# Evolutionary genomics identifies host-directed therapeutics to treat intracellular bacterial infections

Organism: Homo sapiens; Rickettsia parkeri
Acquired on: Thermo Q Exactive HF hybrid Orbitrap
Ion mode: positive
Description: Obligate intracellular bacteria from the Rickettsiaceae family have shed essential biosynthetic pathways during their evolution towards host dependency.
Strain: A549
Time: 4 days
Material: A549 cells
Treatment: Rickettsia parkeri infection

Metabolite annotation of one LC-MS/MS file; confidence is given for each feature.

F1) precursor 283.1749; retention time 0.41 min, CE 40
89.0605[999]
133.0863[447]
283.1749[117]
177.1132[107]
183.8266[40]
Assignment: Fragments: 177.1132 C8H17O4+, 133.0863 C6H13O3+, 89.0605 C4H9O2+. [M+H]+ of C12H26O7: Hexaethylene glycol, OCCOCCOCCOCCOCCOCCO. Class: Organooxygen compounds.
Chance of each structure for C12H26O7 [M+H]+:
- Hexaethylene glycol, OCCOCCOCCOCCOCCOCCO: 94%
- other: 6%

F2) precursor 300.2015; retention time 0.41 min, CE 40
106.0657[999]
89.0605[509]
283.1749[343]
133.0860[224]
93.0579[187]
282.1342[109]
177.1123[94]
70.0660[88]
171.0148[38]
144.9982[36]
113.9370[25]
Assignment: Fragment formulas: 133.0860 C6H13O3+, 89.0605 C4H9O2+. The ion is C12H30NO7+. Class: Organooxygen compounds.

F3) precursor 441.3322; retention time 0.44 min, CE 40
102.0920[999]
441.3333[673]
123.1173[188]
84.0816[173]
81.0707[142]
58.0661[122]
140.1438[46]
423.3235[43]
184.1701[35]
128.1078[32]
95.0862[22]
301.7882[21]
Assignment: Peaks explained: 140.1438 C9H18N+, 123.1173 C9H15+, 102.0920 C5H12NO+, 84.0816 C5H10N+, 81.0707 C6H9+, 58.0661 C3H8N+. C24H45N2O5+; most likely C24H44N2O5 as [M+H]+. No structure assigned. Class: Piperidines.
Chance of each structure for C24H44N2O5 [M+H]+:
- CC1(C)CC(OC(=O)CCC(=O)OC2CC(C)(C)N(CCO)C(C)(C)C2)CC(C)(C)N1 (in silico): 16%
- other: 84%

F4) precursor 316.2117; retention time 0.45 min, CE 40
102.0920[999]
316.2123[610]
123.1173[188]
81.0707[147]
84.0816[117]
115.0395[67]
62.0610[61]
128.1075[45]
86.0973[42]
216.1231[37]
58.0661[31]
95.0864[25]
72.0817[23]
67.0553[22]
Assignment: Assigned ions: 123.1173 C9H15+, 115.0395 C5H7O3+, 102.0920 C5H12NO+, 84.0816 C5H10N+, 81.0707 C6H9+, 62.0610 C2H8NO+. C16H30NO5+; most likely C16H29NO5 as [M+H]+. No structure assigned. Class: Fatty Acyls.
Chance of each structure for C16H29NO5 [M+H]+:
- COC(=O)CCC(=O)OCCN1C(C)(C)CC(O)CC1(C)C: 10%
- CC1(C)CC(OC(=O)CCCC(=O)O)CC(C)(C)N1CCO (in silico): 4%
- COC(=O)CCC(=O)OC1CC(C)(C)N(CCO)C(C)(C)C1 (in silico): 4%
- other: 82%

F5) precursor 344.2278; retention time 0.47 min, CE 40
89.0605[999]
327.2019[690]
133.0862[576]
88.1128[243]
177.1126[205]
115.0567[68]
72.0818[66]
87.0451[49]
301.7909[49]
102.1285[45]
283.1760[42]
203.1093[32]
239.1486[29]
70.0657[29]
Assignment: Fragments: 283.1760 C12H27O7+, 177.1126 C8H17O4+, 133.0862 C6H13O3+, 89.0605 C4H9O2+, 87.0451 C4H7O2+. The ion is C14H34NO8+. Class: Organooxygen compounds.

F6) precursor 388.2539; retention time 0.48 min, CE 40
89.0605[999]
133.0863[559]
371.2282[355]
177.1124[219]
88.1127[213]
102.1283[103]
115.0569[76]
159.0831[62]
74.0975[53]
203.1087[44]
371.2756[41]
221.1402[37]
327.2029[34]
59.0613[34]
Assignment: Main product ions: 203.1087 C13H15O2+, 177.1124 C8H17O4+, 133.0863 C6H13O3+, 89.0605 C4H9O2+. The ion is C16H38NO9+. Class: Organooxygen compounds.

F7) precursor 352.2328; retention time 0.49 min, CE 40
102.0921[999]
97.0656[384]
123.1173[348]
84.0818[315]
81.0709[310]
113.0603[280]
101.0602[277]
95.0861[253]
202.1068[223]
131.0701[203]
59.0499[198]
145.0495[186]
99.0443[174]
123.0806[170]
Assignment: The ion is C16H34NO7+. This ion alone may not settle the call.

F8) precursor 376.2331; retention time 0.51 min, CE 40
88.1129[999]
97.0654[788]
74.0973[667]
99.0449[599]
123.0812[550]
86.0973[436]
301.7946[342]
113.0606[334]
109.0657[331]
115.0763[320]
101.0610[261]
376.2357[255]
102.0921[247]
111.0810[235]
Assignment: Main product ions: 99.0449 C5H7O2+, 97.0654 C6H9O+. The ion is C18H34NO7+.

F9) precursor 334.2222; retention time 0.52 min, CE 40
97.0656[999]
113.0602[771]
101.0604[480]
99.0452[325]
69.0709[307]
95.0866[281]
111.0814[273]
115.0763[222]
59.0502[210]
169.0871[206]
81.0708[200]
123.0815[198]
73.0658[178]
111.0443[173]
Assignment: Fragment formulas: 113.0602 C6H9O2+, 101.0604 C5H9O2+, 99.0452 C5H7O2+, 97.0656 C6H9O+, 95.0866 C7H11+, 69.0709 C5H9+. C16H32NO6+; most likely C16H28O6 as [M+NH4]+. No structure assigned.

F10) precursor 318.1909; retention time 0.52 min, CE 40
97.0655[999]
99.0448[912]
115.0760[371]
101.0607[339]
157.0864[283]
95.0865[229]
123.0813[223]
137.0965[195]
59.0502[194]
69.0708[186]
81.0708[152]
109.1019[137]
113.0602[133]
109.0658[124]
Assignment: Peaks explained: 115.0760 C6H11O2+, 101.0607 C5H9O2+, 99.0448 C5H7O2+, 97.0655 C6H9O+. The ion is C15H28NO6+.

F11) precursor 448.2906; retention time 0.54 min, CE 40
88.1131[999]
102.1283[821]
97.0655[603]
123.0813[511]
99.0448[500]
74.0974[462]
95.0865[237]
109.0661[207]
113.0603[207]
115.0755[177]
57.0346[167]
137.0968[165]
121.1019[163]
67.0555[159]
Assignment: The ion is C22H42NO8+.

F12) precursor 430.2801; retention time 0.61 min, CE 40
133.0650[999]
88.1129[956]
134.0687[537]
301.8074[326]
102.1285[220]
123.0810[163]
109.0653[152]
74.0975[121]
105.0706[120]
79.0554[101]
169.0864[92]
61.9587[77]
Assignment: The ion is C22H40NO7+. This ion alone may not settle the call.

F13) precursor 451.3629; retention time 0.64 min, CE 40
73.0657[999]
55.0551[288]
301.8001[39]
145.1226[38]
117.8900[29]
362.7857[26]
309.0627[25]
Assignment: Main product ions: 73.0657 C4H9O+, 55.0551 C4H7+. The ion is C24H51O7+.

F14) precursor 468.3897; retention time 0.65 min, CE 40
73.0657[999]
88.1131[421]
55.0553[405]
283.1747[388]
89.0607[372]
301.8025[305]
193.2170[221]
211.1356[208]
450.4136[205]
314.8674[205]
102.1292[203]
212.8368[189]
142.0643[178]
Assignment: The ion is C24H54NO7+. This ion alone may not settle the call.

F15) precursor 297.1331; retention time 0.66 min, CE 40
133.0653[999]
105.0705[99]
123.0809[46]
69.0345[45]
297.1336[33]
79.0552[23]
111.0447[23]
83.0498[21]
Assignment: Main product ions: 133.0653 C9H9O+, 123.0809 C8H11O+, 105.0705 C8H9+, 69.0345 C4H5O+. The ion is C15H21O6+.

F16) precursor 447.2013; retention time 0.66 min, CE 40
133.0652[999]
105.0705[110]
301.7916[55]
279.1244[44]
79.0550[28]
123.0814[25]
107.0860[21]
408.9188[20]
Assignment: Fragment formulas: 133.0652 C9H9O+, 105.0705 C8H9+. C24H31O8+; most likely C24H30O8 as [M+H]+. No structure assigned. Class: Benzene and substituted derivatives.

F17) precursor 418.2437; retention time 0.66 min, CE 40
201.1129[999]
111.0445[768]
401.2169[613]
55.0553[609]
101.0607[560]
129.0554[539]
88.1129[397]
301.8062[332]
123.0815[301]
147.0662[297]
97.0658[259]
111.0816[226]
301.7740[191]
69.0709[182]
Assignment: Peaks explained: 201.1129 C10H17O4+, 111.0445 C6H7O2+. The ion is C20H36NO8+.

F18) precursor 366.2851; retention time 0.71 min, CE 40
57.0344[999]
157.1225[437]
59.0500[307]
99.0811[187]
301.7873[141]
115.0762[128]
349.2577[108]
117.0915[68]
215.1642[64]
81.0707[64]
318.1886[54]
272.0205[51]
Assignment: Assigned ions: 157.1225 C9H17O2+, 99.0811 C6H11O+, 59.0500 C3H7O+, 57.0344 C3H5O+. C18H40NO6+; most likely C18H36O6 as [M+NH4]+. No structure assigned.
Chance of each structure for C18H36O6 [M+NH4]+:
- C=CCOCC(C)OCC(C)OCC(C)OCC(C)OCC(C)O: 38%
- C=CCOC(C)COC(C)COC(C)COC(C)COC(C)CO: 17%
- CC1COC(C)COC(C)COC(C)COC(C)COC(C)CO1: 16%
- other: 29%

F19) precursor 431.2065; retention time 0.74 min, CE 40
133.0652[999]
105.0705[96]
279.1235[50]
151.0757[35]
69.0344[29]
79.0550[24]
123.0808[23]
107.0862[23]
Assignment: Fragments: 133.0652 C9H9O+, 105.0705 C8H9+. C24H31O7+; most likely C24H30O7 as [M+H]+. No structure assigned. Class: Benzene and substituted derivatives.

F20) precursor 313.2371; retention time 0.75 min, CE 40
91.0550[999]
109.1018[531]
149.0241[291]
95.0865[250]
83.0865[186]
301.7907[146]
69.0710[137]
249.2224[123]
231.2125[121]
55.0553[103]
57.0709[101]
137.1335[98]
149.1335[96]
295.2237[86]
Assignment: Fragment formulas: 109.1018 C8H13+, 91.0550 C7H7+. The ion is C18H33O4+.

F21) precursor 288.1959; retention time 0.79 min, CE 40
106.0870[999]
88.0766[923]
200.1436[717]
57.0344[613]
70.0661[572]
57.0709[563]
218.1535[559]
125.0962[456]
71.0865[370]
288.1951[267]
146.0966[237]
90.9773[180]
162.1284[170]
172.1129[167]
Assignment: Fragments: 106.0870 C4H12NO2+, 88.0766 C4H10NO+, 70.0661 C4H8N+, 57.0344 C3H5O+. The ion is C18H26NO2+.

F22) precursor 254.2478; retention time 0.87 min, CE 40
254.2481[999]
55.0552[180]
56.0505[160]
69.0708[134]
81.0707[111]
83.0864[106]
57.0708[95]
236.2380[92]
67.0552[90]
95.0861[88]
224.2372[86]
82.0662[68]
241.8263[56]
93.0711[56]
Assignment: Main product ions: 56.0505 C3H6N+, 55.0552 C4H7+. The ion is C16H32NO+.

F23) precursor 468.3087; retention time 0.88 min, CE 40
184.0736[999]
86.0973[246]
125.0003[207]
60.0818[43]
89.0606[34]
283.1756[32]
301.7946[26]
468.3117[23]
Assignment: Diagnostic: 184.0736 phosphocholine head group. C22H46NO7P, [M+H]+: LPC 14:0 or an isomer (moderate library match). Branching and the place of the chain on the backbone are not determined. Compound class: lysophosphatidylcholine.

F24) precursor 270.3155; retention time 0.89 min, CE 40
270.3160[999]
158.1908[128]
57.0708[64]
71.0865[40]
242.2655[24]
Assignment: Fragment formulas: 158.1908 C10H24N+, 57.0708 C4H9+. The ion is C18H40N+. Class: Organonitrogen compounds.

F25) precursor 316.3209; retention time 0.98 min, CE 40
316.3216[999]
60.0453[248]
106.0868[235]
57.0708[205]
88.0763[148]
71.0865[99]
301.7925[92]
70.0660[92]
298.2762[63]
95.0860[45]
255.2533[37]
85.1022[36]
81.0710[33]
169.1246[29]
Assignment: Main product ions: 71.0865 C5H11+, 57.0708 C4H9+. The ion is C19H42NO2+.

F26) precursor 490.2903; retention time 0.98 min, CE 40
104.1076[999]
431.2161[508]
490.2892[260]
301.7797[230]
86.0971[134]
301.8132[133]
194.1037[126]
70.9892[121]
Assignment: Fragment formulas: 104.1076 C5H14NO+, 86.0971 C5H12N+. Lipid LPC 14:0 (C22H46NO7P, [M+Na]+); chains and positions are not fixed.

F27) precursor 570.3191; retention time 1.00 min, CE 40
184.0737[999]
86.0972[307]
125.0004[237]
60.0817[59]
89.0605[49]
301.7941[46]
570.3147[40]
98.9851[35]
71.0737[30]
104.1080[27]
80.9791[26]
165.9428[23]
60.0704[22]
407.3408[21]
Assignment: Fragment formulas: 184.0737 C5H15NO4P+, 125.0004 C2H6O4P+, 86.0972 C5H12N+. The ion is C29H49NO8P+. Class: Glycerophospholipids.

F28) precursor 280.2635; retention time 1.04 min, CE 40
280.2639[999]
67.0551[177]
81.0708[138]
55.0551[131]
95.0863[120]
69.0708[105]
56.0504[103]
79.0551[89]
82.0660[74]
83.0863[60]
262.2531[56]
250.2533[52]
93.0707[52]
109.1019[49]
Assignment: Fragments: 95.0863 C7H11+, 81.0708 C6H9+, 67.0551 C5H7+, 55.0551 C4H7+. The ion is C18H34NO+.

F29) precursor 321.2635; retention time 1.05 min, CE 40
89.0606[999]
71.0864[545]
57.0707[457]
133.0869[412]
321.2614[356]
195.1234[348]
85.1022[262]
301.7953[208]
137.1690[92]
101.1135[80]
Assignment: Main product ions: 71.0864 C5H11+, 57.0707 C4H9+. The ion is C17H37O5+. Class: Organooxygen compounds.

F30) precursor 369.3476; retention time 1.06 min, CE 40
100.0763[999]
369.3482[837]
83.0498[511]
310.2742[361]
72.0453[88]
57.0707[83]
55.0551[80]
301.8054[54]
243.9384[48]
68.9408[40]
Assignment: Fragments: 100.0763 C5H10NO+, 83.0498 C5H7O+. The ion is C22H45N2O2+.
